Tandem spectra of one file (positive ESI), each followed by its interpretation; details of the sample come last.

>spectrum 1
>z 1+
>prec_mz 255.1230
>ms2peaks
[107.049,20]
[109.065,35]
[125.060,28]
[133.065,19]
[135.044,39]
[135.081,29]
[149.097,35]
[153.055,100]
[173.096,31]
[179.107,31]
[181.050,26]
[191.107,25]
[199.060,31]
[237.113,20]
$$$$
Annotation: Likely formula C13H18O5 ([M+H]+, ion C13H19O5+). Confidence 0.94. tR 1.5 min.
Peak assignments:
107.049 C7H7O+
109.065 C7H9O+
125.060 C7H9O2+
133.065 C9H9O+
135.044 C8H7O2+
135.081 C9H11O+
149.097 C10H13O+
153.055 C8H9O3+
173.096 C12H13O+ loss of CH6O4
179.107 C11H15O2+ loss of C2H4O3
181.050 C9H9O4+ loss of C4H10O
191.107 C12H15O2+ loss of CH2O2 + H2O
199.060 C9H11O5+ loss of C4H8
237.113 C13H17O4+ loss of H2O

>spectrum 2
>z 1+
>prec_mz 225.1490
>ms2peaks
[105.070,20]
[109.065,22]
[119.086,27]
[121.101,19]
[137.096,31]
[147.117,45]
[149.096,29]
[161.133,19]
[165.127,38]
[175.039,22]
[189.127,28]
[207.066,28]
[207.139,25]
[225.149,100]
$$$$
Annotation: The ion is C13H21O3+. Confidence 0.99. tR 2.1 min.
Peak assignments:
105.070 C8H9+
109.065 C7H9O+
119.086 C9H11+
121.101 C9H13+
137.096 C9H13O+ loss of C4H8O2
147.117 C11H15+ loss of C2H6O3
149.096 C10H13O+ loss of C3H8O2
161.133 C12H17+ loss of CH2O2 + H2O
165.127 C11H17O+ loss of C2H4O2
189.127 C13H17O+ loss of 2 H2O
207.139 C13H19O2+ loss of H2O
225.149 C13H21O3+ (precursor)

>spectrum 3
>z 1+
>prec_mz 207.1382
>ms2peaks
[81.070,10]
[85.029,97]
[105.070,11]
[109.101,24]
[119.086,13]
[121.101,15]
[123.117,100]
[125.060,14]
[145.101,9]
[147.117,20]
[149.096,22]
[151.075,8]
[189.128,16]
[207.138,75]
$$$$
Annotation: The ion is C13H19O2+. Confidence 0.99. tR 1.8 min.
Peak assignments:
81.070 C6H9+
85.029 C4H5O2+
105.070 C8H9+
109.101 C8H13+ loss of C5H6O2
119.086 C9H11+ loss of C4H8O2
121.101 C9H13+ loss of C4H6O2
123.117 C9H15+ loss of C4H4O2
125.060 C7H9O2+ loss of C6H10
145.101 C11H13+ loss of C2H6O2
147.117 C11H15+ loss of C2H4O2
149.096 C10H13O+ loss of C3H6O
151.075 C9H11O2+ loss of C4H8
189.128 C13H17O+ loss of H2O
207.138 C13H19O2+ (precursor)

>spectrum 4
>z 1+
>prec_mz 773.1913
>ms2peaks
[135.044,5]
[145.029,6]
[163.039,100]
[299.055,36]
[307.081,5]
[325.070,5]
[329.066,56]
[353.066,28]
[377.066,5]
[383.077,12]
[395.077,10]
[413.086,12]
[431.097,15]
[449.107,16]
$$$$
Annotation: Likely formula C36H36O19 ([M+H]+, ion C36H37O19+). Confidence 1.00. tR 2.4 min.
Peak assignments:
135.044 C8H7O2+
145.029 C9H5O2+
163.039 C9H7O3+
299.055 C16H11O6+
307.081 C15H15O7+
325.070 C18H13O6+
329.066 C17H13O7+
353.066 C19H13O7+
377.066 C21H13O7+
383.077 C20H15O8+
395.077 C21H15O8+
413.086 C21H17O9+
431.097 C21H19O10+
449.107 C21H21O11+
Candidates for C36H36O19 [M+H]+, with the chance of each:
O=C(C=Cc1ccc(O)c(O)c1)OCC1OC(OC2C(c3c(O)cc4oc(-c5ccc(O)c(O)c5)cc(=O)c4c3O)OC(CO)C(O)C2O)C(O)C(O)C1O (in silico): 0.14
O=C(C=Cc1ccc(O)c(O)c1)OCC1OC(Oc2cc3oc(-c4ccc(O)c(O)c4)cc(=O)c3c(O)c2C2OC(CO)C(O)C(O)C2O)C(O)C(O)C1O (in silico): 0.06
not listed: 0.80

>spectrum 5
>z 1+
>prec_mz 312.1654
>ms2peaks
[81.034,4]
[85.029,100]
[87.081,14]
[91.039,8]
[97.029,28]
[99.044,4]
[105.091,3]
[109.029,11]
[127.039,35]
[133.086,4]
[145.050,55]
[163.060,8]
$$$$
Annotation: Likely formula C12H22O8 ([M+NH4]+, ion C12H26NO8+). Confidence 1.00. tR 1.5 min.
Peak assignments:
85.029 C4H5O2+
87.081 C5H11O+
91.039 C3H7O3+
97.029 C5H5O2+
109.029 C6H5O2+
127.039 C6H7O3+
145.050 C6H9O4+
163.060 C6H11O5+

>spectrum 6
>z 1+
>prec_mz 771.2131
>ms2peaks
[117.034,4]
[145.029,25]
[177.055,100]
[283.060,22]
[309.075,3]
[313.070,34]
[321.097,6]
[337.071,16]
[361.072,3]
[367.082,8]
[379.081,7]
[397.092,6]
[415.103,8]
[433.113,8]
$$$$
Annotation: The ion is C37H39O18+. Confidence 1.00. tR 2.7 min.
Peak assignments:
145.029 C9H5O2+
177.055 C10H9O3+
283.060 C16H11O5+
313.070 C17H13O6+
321.097 C16H17O7+
337.071 C19H13O6+
367.082 C20H15O7+
379.081 C21H15O7+
397.092 C21H17O8+
415.103 C21H19O9+
433.113 C21H21O10+

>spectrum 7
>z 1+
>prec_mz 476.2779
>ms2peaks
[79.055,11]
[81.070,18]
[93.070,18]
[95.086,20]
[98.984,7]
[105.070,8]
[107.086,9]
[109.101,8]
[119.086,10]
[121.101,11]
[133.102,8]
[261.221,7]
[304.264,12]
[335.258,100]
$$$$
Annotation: LPE 18:3, C23H42NO7P, [M+H]+; lysophosphatidylethanolamine by its class-specific fragments. tR 4.9 min.
Peak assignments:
79.055 C6H7+
81.070 C6H9+
93.070 C7H9+
95.086 C7H11+
98.984 H4O4P+
105.070 C8H9+
107.086 C8H11+
109.101 C8H13+
119.086 C9H11+
121.101 C9H13+
133.102 C10H13+
261.221 C18H29O+
304.264 C20H34NO+
335.258 C21H35O3+

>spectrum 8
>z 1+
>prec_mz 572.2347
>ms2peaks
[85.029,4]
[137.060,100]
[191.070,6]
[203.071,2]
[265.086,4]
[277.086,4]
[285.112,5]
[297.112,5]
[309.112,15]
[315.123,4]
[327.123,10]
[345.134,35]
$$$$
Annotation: Likely formula C26H34O13 ([M+NH4]+, ion C26H38NO13+). Confidence 1.00. tR 1.7 min.
Peak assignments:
85.029 C4H5O2+
137.060 C8H9O2+
191.070 C11H11O3+
265.086 C17H13O3+
277.086 C18H13O3+
285.112 C17H17O4+
297.112 C18H17O4+
309.112 C19H17O4+
345.134 C19H21O6+
Candidates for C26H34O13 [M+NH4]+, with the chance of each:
COc1cc(C2OCC(O)(Cc3ccc(OC4OC(CO)C(O)C(O)C4O)c(OC)c3)C2(O)CO)ccc1O: 0.06
COc1cc(CC2(O)COC(c3ccc(OC4OC(CO)C(O)C(O)C4O)c(OC)c3)C2(O)CO)ccc1O: 0.04
not listed: 0.90

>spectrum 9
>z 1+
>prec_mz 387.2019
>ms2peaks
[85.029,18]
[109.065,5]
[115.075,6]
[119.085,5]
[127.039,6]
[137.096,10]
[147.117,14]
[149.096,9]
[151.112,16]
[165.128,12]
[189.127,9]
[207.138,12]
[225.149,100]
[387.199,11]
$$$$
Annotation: Level 3: related to the [M+H]+ ion of Megastigm-5-en-4-one 9-glucoside, CC1=C(CCC(C)OC2OC(CO)C(O)C(O)C2O)C(C)(C)CCC1=O, with +O -H2 (+13.9793 Da). Ion C19H31O8+, neutral C19H30O8. The formula is firmer than the structure. tR 2.1 min.
Peak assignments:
85.029 C4H5O2+
109.065 C7H9O+
119.085 C9H11+
127.039 C6H7O3+
137.096 C9H13O+
147.117 C11H15+
149.096 C10H13O+
165.128 C11H17O+
189.127 C13H17O+
207.138 C13H19O2+
225.149 C13H21O3+
387.199 C19H31O8+ (precursor)

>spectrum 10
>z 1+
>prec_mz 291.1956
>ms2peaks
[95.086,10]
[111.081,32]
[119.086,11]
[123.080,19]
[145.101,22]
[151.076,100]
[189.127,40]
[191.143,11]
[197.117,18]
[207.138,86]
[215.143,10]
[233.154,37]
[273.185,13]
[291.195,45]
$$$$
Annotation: The ion is C18H27O3+. Confidence 0.99. tR 4.0 min.
Peak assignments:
95.086 C7H11+
111.081 C7H11O+
119.086 C9H11+
123.080 C8H11O+
145.101 C11H13+
151.076 C9H11O2+
189.127 C13H17O+
191.143 C13H19O+
197.117 C11H17O3+ loss of C7H10
207.138 C13H19O2+ loss of C5H8O
215.143 C15H19O+ loss of C3H8O2
233.154 C15H21O2+ loss of C3H6O
273.185 C18H25O2+ loss of H2O
291.195 C18H27O3+ (precursor)

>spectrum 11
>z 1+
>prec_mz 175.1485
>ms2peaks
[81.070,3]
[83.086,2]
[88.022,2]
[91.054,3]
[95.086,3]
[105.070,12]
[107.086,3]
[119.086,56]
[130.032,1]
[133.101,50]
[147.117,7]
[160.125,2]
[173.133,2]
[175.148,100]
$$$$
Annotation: The ion is C13H19+. Confidence 1.00. tR 3.0 min.
Peak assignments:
81.070 C6H9+ loss of C7H10
83.086 C6H11+ loss of C7H8
91.054 C7H7+ loss of C6H12
95.086 C7H11+ loss of C6H8
105.070 C8H9+ loss of C5H10
107.086 C8H11+ loss of C5H8
119.086 C9H11+ loss of C4H8
133.101 C10H13+ loss of C3H6
147.117 C11H15+ loss of C2H4
175.148 C13H19+ (precursor)

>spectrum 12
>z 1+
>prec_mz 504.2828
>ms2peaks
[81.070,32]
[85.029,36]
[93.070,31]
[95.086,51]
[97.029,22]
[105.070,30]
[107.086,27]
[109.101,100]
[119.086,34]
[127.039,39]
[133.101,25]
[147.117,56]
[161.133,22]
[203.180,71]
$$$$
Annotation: Likely formula C24H38O10 ([M+NH4]+, ion C24H42NO10+). Confidence 0.99. tR 3.6 min.
Peak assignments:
81.070 C6H9+
85.029 C4H5O2+
93.070 C7H9+
95.086 C7H11+
97.029 C5H5O2+
105.070 C8H9+
107.086 C8H11+
109.101 C8H13+
119.086 C9H11+
127.039 C6H7O3+
133.101 C10H13+
147.117 C11H15+
161.133 C12H17+
203.180 C15H23+

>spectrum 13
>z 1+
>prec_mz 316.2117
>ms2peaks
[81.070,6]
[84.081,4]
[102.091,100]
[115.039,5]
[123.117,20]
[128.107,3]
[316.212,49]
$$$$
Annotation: Likely formula C16H29NO5 ([M+H]+, ion C16H30NO5+). Class: Fatty Acyls. Confidence 0.91. tR 1.7 min.
Peak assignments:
81.070 C6H9+
102.091 C5H12NO+
115.039 C5H7O3+
123.117 C9H15+
316.212 C16H30NO5+ (precursor)
Candidates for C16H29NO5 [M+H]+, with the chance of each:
COC(=O)CCC(=O)OCCN1C(C)(C)CC(O)CC1(C)C: 0.11
CC1(C)CC(OC(=O)CCCC(=O)O)CC(C)(C)N1CCO (in silico): 0.03
COC(=O)CCC(=O)OC1CC(C)(C)N(CCO)C(C)(C)C1 (in silico): 0.03
not listed: 0.83

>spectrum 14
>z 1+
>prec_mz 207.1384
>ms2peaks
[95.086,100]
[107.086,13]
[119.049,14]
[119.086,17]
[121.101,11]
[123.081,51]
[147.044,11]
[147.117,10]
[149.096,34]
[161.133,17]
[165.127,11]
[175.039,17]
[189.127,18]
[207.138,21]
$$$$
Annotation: The ion is C13H19O2+. Confidence 1.00. tR 1.9 min.
Peak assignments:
95.086 C7H11+
107.086 C8H11+
119.049 C8H7O+ loss of C5H12O
119.086 C9H11+ loss of C4H8O2
121.101 C9H13+ loss of C4H6O2
123.081 C8H11O+ loss of C5H8O
147.117 C11H15+ loss of C2H4O2
149.096 C10H13O+ loss of C3H6O
161.133 C12H17+ loss of CH2O2
165.127 C11H17O+ loss of C2H2O
189.127 C13H17O+ loss of H2O
207.138 C13H19O2+ (precursor)
Candidates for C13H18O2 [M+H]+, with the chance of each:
4-Oxo-b-ionone, CC(=O)C=CC1=C(C)C(=O)CCC1(C)C: 0.08
3,5,5-trimethyl-4-[(E)-3-oxobut-1-enyl]cyclohex-2-en-1-one, CC(=O)C=CC1C(C)=CC(=O)CC1(C)C: 0.05
not listed: 0.87

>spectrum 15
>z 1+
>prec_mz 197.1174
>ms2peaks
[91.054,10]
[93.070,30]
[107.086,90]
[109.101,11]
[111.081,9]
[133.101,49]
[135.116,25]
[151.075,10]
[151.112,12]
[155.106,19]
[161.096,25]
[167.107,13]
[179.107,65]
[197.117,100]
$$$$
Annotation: [M+H]+ of C11H16O3. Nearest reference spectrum Loliolide, CC1(C)CC(O)CC2(C)OC(=O)C=C12; the fit is partial, so an isomer is as likely. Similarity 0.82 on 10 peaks. tR 2.2 min.
Peak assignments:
91.054 C7H7+
93.070 C7H9+
107.086 C8H11+ loss of C3H6O3
109.101 C8H13+ loss of C3H4O3
133.101 C10H13+ loss of CH2O2 + H2O
135.116 C10H15+ loss of CH2O3
151.075 C9H11O2+ loss of C2H6O
151.112 C10H15O+ loss of CH2O2
161.096 C11H13O+ loss of 2 H2O
179.107 C11H15O2+ loss of H2O
197.117 C11H17O3+ (precursor)

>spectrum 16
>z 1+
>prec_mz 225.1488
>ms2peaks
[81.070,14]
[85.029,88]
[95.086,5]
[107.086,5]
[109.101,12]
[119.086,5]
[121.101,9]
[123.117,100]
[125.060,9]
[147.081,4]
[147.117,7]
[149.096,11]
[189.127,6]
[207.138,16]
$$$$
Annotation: The ion is C13H21O3+. Confidence 1.00. tR 1.8 min.
Peak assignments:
81.070 C6H9+
85.029 C4H5O2+
95.086 C7H11+
107.086 C8H11+
109.101 C8H13+
119.086 C9H11+
121.101 C9H13+
123.117 C9H15+
125.060 C7H9O2+
147.117 C11H15+ loss of C2H6O3
149.096 C10H13O+ loss of C3H8O2
189.127 C13H17O+ loss of 2 H2O
207.138 C13H19O2+ loss of H2O

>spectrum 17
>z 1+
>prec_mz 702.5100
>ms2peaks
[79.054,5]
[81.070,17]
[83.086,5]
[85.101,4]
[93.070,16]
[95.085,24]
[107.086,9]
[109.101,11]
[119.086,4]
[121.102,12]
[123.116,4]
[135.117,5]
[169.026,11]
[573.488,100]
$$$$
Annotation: The ion is C38H73NO8P+. Class: Glycerophospholipids. Confidence 0.99. tR 4.8 min.
Peak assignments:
79.054 C6H7+
81.070 C6H9+
83.086 C6H11+
93.070 C7H9+
95.085 C7H11+
107.086 C8H11+
109.101 C8H13+
119.086 C9H11+
121.102 C9H13+
123.116 C9H15+
135.117 C10H15+
169.026 C4H10O5P+
573.488 C37H65O4+

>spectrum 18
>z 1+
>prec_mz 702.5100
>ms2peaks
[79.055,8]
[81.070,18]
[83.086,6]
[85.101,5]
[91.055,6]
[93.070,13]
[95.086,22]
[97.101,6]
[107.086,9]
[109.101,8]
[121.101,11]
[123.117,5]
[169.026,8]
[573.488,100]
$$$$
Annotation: The ion is C38H73NO8P+. Class: Glycerophospholipids. Confidence 0.99. tR 4.9 min.
Peak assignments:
79.055 C6H7+
81.070 C6H9+
83.086 C6H11+
85.101 C6H13+
91.055 C7H7+
93.070 C7H9+
95.086 C7H11+
97.101 C7H13+
107.086 C8H11+
109.101 C8H13+
121.101 C9H13+
123.117 C9H15+
169.026 C4H10O5P+
573.488 C37H65O4+

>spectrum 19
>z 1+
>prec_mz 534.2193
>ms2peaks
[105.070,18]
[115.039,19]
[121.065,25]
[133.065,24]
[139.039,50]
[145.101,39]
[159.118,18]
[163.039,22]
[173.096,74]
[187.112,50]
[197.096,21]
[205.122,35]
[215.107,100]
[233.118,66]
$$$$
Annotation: Likely formula C23H32O13 ([M+NH4]+, ion C23H36NO13+). Confidence 0.96. tR 3.0 min.
Peak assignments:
105.070 C8H9+
115.039 C5H7O3+
121.065 C8H9O+
133.065 C9H9O+
139.039 C7H7O3+
145.101 C11H13+
159.118 C12H15+
163.039 C9H7O3+
173.096 C12H13O+
187.112 C13H15O+
197.096 C14H13O+
205.122 C13H17O2+
215.107 C14H15O2+
233.118 C14H17O3+

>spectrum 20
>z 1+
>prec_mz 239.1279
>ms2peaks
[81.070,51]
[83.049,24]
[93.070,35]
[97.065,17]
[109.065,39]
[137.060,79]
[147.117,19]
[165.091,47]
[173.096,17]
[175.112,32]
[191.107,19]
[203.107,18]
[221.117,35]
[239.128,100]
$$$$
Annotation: Likely formula C13H18O4 ([M+H]+, ion C13H19O4+). Confidence 0.75. tR 1.7 min.
Peak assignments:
81.070 C6H9+
83.049 C5H7O+
93.070 C7H9+
97.065 C6H9O+
109.065 C7H9O+
137.060 C8H9O2+
147.117 C11H15+ loss of C2H4O4
165.091 C10H13O2+ loss of C3H6O2
173.096 C12H13O+ loss of CH6O3
175.112 C12H15O+ loss of CH2O2 + H2O
191.107 C12H15O2+ loss of CH4O2
203.107 C13H15O2+ loss of 2 H2O
221.117 C13H17O3+ loss of H2O
239.128 C13H19O4+ (precursor)

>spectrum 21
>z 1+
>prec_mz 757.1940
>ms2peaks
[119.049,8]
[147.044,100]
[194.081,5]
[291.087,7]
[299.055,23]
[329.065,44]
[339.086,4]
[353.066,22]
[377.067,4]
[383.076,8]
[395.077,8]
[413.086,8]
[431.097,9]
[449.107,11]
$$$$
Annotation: Isoorientin 2''-[p-coumaroyl-(->6)-glucoside], O=C(C=Cc1ccc(O)cc1)OCC1OC(OC2C(c3c(O)cc4oc(-c5ccc(O)c(O)c5)cc(=O)c4c3O)OC(CO)C(O)C2O)C(O)C(O)C1O or a close isomer (C36H36O18, [M+H]+). Class: Flavonoids. Confidence 0.99. tR 2.5 min.
Peak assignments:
119.049 C8H7O+
147.044 C9H7O2+
291.087 C15H15O6+
299.055 C16H11O6+
329.065 C17H13O7+
353.066 C19H13O7+
377.067 C21H13O7+
383.076 C20H15O8+
395.077 C21H15O8+
413.086 C21H17O9+
431.097 C21H19O10+
449.107 C21H21O11+
Candidates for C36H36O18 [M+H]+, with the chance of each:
Isoorientin 2''-[p-coumaroyl-(->6)-glucoside], O=C(C=Cc1ccc(O)cc1)OCC1OC(OC2C(c3c(O)cc4oc(-c5ccc(O)c(O)c5)cc(=O)c4c3O)OC(CO)C(O)C2O)C(O)C(O)C1O: 0.10
O=C(C=Cc1ccc(O)cc1)OCC1OC(Oc2cc3oc(-c4ccc(O)c(O)c4)cc(=O)c3c(O)c2C2OC(CO)C(O)C(O)C2O)C(O)C(O)C1O (in silico): 0.07
not listed: 0.83

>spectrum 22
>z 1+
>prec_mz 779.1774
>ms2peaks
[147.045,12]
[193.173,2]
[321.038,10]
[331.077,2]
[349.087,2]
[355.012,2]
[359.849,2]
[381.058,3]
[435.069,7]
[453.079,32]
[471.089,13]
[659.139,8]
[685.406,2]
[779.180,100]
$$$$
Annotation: Isoorientin 2''-[p-coumaroyl-(->6)-glucoside], O=C(C=Cc1ccc(O)cc1)OCC1OC(OC2C(c3c(O)cc4oc(-c5ccc(O)c(O)c5)cc(=O)c4c3O)OC(CO)C(O)C2O)C(O)C(O)C1O or a close isomer (C36H36O18, [M+Na]+). Confidence 0.97. tR 2.4 min.
Peak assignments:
147.045 C9H7O2+
349.087 C24H13O3+
355.012 C8H12NaO14+
381.058 C18H14NaO8+
435.069 C21H16NaO9+
453.079 C21H18NaO10+
471.089 C21H20NaO11+
779.180 C36H36NaO18+ (precursor)
Candidates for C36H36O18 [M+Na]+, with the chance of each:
Isoorientin 2''-[p-coumaroyl-(->6)-glucoside], O=C(C=Cc1ccc(O)cc1)OCC1OC(OC2C(c3c(O)cc4oc(-c5ccc(O)c(O)c5)cc(=O)c4c3O)OC(CO)C(O)C2O)C(O)C(O)C1O: 0.25
not listed: 0.75

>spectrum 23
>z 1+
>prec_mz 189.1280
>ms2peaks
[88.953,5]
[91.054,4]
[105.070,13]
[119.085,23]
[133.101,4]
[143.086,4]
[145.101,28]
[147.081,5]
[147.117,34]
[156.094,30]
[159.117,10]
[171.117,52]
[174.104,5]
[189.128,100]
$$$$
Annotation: The ion is C13H17O+. Confidence 1.00. tR 2.0 min.
Peak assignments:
91.054 C7H7+ loss of C6H10O
105.070 C8H9+ loss of C5H8O
119.085 C9H11+ loss of C4H6O
133.101 C10H13+ loss of C3H4O
143.086 C11H11+ loss of C2H6O
145.101 C11H13+ loss of C2H4O
147.081 C10H11O+ loss of C3H6
147.117 C11H15+ loss of C2H2O
156.094 C12H12+•
159.117 C12H15+ loss of CH2O
171.117 C13H15+ loss of H2O
174.104 C12H14O+•
189.128 C13H17O+ (precursor)

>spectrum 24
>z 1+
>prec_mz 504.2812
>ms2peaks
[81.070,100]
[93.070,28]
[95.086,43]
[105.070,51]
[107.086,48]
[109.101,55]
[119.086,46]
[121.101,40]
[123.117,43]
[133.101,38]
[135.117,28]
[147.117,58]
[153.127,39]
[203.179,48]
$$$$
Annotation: Likely formula C24H38O10 ([M+NH4]+, ion C24H42NO10+). Confidence 0.96. tR 4.0 min.
Peak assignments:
81.070 C6H9+
93.070 C7H9+
95.086 C7H11+
105.070 C8H9+
107.086 C8H11+
109.101 C8H13+
119.086 C9H11+
121.101 C9H13+
123.117 C9H15+
133.101 C10H13+
135.117 C10H15+
147.117 C11H15+
153.127 C10H17O+
203.179 C15H23+

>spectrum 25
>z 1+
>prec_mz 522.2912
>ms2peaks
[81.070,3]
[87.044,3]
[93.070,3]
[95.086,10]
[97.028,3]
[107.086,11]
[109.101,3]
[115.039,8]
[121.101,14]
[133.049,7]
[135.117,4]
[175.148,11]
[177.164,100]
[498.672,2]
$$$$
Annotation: Likely formula C24H40O11 ([M+NH4]+, ion C24H44NO11+). Confidence 0.98. tR 2.9 min.
Peak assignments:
95.086 C7H11+
107.086 C8H11+
115.039 C5H7O3+
121.101 C9H13+
133.049 C5H9O4+
175.148 C13H19+
177.164 C13H21+

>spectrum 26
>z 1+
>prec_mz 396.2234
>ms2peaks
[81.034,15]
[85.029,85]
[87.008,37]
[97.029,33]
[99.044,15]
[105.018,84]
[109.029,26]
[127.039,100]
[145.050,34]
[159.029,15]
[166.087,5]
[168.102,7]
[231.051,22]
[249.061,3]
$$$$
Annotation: Likely formula C17H30O9 ([M+NH4]+, ion C17H34NO9+). Class: Fatty Acyls. Confidence 1.00. tR 3.5 min.
Peak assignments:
81.034 C5H5O+
85.029 C4H5O2+
87.008 C3H3O3+
97.029 C5H5O2+
99.044 C5H7O2+
105.018 C3H5O4+
109.029 C6H5O2+
127.039 C6H7O3+
145.050 C6H9O4+
159.029 C6H7O5+
166.087 C9H12NO2+
168.102 C9H14NO2+
Candidates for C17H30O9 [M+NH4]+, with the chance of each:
CCCCCCCCOC1OC(COC(=O)CC(=O)O)C(O)C(O)C1O (in silico): 0.17
not listed: 0.83

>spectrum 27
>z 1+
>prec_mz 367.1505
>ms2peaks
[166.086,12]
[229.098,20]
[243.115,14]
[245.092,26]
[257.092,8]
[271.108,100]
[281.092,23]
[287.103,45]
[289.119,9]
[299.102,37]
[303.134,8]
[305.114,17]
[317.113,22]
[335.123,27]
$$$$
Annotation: Likely formula C17H22N2O7 ([M+H]+, ion C17H23N2O7+). Confidence 0.98. tR 1.9 min.
Peak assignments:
166.086 C9H12NO2+
229.098 C13H13N2O2+
245.092 C13H13N2O3+
257.092 C14H13N2O3+
271.108 C15H15N2O3+ loss of C2H8O4
281.092 C16H13N2O3+ loss of CH10O4
287.103 C15H15N2O4+ loss of C2H8O3
289.119 C15H17N2O4+ loss of C2H6O3
299.102 C16H15N2O4+ loss of CH8O3
303.134 C16H19N2O4+ loss of CH2O2 + H2O
305.114 C15H17N2O5+ loss of C2H6O2
317.113 C16H17N2O5+ loss of CH6O2
335.123 C16H19N2O6+ loss of CH4O

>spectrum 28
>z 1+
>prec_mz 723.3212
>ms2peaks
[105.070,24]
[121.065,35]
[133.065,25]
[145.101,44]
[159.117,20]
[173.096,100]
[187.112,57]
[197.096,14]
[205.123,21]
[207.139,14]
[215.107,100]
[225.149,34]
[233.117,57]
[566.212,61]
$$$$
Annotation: Level 4: C28H51NO17S | [M+NH4]+. tR 3.6 min.
Peak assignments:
105.070 C8H9+
121.065 C8H9O+
133.065 C9H9O+
145.101 C11H13+
159.117 C12H15+
173.096 C12H13O+
187.112 C13H15O+
205.123 C13H17O2+
207.139 C13H19O2+
215.107 C14H15O2+
225.149 C13H21O3+
233.117 C14H17O3+
566.212 C20H40NO15S+

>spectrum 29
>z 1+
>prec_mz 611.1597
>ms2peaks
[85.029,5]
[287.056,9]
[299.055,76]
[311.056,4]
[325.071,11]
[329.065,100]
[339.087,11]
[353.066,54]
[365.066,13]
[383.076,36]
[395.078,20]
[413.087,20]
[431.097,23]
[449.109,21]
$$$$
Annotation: The ion is C27H31O16+. Confidence 1.00. tR 2.2 min.
Peak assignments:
85.029 C4H5O2+
287.056 C15H11O6+
299.055 C16H11O6+
325.071 C18H13O6+
329.065 C17H13O7+
339.087 C19H15O6+
353.066 C19H13O7+
383.076 C20H15O8+
413.087 C21H17O9+
431.097 C21H19O10+
449.109 C21H21O11+

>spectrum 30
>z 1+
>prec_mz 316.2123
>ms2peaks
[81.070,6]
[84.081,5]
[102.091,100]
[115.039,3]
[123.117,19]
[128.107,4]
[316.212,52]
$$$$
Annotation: Likely formula C16H29NO5 ([M+H]+, ion C16H30NO5+). Confidence 0.91. tR 1.8 min.
Peak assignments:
81.070 C6H9+
84.081 C5H10N+
102.091 C5H12NO+
123.117 C9H15+
316.212 C16H30NO5+ (precursor)
Candidates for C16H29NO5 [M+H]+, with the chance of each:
COC(=O)CCC(=O)OCCN1C(C)(C)CC(O)CC1(C)C: 0.11
CC1(C)CC(OC(=O)CCCC(=O)O)CC(C)(C)N1CCO (in silico): 0.03
COC(=O)CCC(=O)OC1CC(C)(C)N(CCO)C(C)(C)C1 (in silico): 0.03
not listed: 0.83

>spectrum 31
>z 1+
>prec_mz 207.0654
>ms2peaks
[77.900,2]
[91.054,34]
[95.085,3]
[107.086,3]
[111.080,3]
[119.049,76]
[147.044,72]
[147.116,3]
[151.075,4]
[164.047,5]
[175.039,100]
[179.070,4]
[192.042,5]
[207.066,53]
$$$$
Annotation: Putatively Sinapic acid (C11H12O5, [M+H-H2O]+): COc1cc(C=CC(=O)O)cc(OC)c1O. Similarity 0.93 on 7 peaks. tR 3.2 min.
Peak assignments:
91.054 C7H7+ benzyl/tropylium
119.049 C8H7O+ loss of C3H4O3
147.044 C9H7O2+ coumaroyl acylium
175.039 C10H7O3+ loss of CH4O
179.070 C10H11O3+ loss of CO
207.066 C11H11O4+ (precursor)

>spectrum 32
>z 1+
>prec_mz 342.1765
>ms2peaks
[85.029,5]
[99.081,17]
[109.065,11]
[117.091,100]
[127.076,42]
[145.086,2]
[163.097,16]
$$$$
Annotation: Likely formula C13H24O9 ([M+NH4]+, ion C13H28NO9+). Confidence 0.99. tR 1.6 min.
Peak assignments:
85.029 C4H5O2+
99.081 C6H11O+
109.065 C7H9O+
117.091 C6H13O2+
127.076 C7H11O2+
163.097 C7H15O4+

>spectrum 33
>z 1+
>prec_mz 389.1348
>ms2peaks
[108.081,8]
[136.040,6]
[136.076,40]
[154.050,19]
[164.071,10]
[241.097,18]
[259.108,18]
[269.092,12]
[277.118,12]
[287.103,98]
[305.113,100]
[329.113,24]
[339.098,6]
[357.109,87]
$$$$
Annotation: Likely formula C19H20N2O7 ([M+H]+, ion C19H21N2O7+). Confidence 0.96. tR 3.1 min.
Peak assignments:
108.081 C7H10N+
136.040 C7H6NO2+
136.076 C8H10NO+
154.050 C7H8NO3+
164.071 C9H10NO2+
241.097 C14H13N2O2+
259.108 C14H15N2O3+
269.092 C15H13N2O3+
277.118 C14H17N2O4+
287.103 C15H15N2O4+
305.113 C15H17N2O5+ loss of C4H4O2
329.113 C17H17N2O5+ loss of C2H4O2
339.098 C18H15N2O5+ loss of CH6O2
357.109 C18H17N2O6+ loss of CH4O

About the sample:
Source: Cucumis melo (melon)
Acquired on: Q Exactive
Treatment: Bacillus subtilis triple mutant alone
Material: leaves
Time: 5 days
Data set: bacterized leaves
MassIVE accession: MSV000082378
